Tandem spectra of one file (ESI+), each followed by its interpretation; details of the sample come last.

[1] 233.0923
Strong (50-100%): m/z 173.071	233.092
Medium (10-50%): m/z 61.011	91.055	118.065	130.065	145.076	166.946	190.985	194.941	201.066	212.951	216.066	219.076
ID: Ion formula C12H13N2O3+; adduct and structure open. Likely class: Carboxylic acids and derivatives. (p = 0.99). Elutes at 0.9 min.
Peaks: 91.055: C7H7+ | 118.065: C8H8N+ | 130.065: C9H8N+ | 145.076: C9H9N2+ (C3H4O3 lost) | 173.071: C10H9N2O+ (C2H4O2 lost) | 201.066: C11H9N2O2+ (CH4O lost) | 216.066: C12H10NO3+ (NH3 lost) | 219.076: C11H11N2O3+ (CH2 lost) | 233.092: C12H13N2O3+ (precursor)

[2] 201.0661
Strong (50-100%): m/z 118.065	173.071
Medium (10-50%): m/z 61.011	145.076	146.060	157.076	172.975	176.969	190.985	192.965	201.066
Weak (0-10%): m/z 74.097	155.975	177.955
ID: Ion formula C11H9N2O2+; adduct and structure open. (p = 0.97). Elutes at 0.9 min.
Peaks: 118.065: C8H8N+ (C3HNO2 lost) | 145.076: C9H9N2+ (C2O2 lost) | 146.060: C9H8NO+ (C2HNO lost) | 157.076: C10H9N2+ (CO2 lost) | 173.071: C10H9N2O+ (CO lost) | 201.066: C11H9N2O2+ (precursor)

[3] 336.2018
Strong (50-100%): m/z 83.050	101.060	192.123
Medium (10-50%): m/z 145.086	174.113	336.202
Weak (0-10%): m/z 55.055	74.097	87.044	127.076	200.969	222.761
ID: Best ion formula, uncertain: C15H30NO7+. (p = 0.80). Elutes at 1.0 min.
Peaks: 55.055: C4H7+ | 83.050: C5H7O+ | 101.060: C5H9O2+ | 127.076: C7H11O2+ | 145.086: C7H13O3+ | 174.113: C8H16NO3+ | 192.123: C8H18NO4+ | 336.202: C15H30NO7+ (precursor)

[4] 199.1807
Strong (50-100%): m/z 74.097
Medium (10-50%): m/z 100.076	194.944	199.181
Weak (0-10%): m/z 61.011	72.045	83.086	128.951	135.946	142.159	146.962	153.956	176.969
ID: C11H23N2O+; most likely C11H22N2O as [M+H]+. No structure assigned. Likely class: Organic carbonic acids and derivatives. (p = 0.95). Elutes at 1.2 min.
Structure candidates for C11H22N2O [M+H]+, most likely first: 3-cyclohexyl-1,1-diethylurea, CCN(CC)C(=O)NC1CCCCC1 (0.45) | none of these (0.55)
Peaks: 72.045: C3H6NO+ | 74.097: C4H12N+ | 83.086: C6H11+ | 100.076: C5H10NO+ (C6H13N lost) | 199.181: C11H23N2O+ (precursor)

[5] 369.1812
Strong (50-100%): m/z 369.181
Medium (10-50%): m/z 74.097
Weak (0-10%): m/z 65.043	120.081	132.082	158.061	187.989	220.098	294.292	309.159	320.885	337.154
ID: Ion formula C21H25N2O4+; adduct and structure open. (p = 0.91). Elutes at 1.9 min.
Structure candidates for C21H24N2O4 [M+H]+, most likely first: CCC1CC2C(=O)C(C(=O)OC)C3Nc4ccccc4C34CC(=O)N(C1)C24 (0.09) | Cc1cccc(C)c1NC(=O)C(c1ccc2c(c1)OCO2)N1CCOCC1 (0.04) | none of these (0.87)
Peaks: 74.097: C4H12N+ | 120.081: C8H10N+ | 132.082: C9H10N+ | 158.061: C10H8NO+ | 220.098: C12H14NO3+ | 309.159: C19H21N2O2+ (C2H4O2 lost) | 337.154: C20H21N2O3+ (CH4O lost) | 369.181: C21H25N2O4+ (precursor)

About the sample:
Instrument: Q Exactive HF
Preparation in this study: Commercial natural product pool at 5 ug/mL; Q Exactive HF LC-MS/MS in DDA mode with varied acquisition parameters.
Run details: dose: 5 ug/mL; method: DDA, isolation window setting 2; material: commercial natural products pool
Project: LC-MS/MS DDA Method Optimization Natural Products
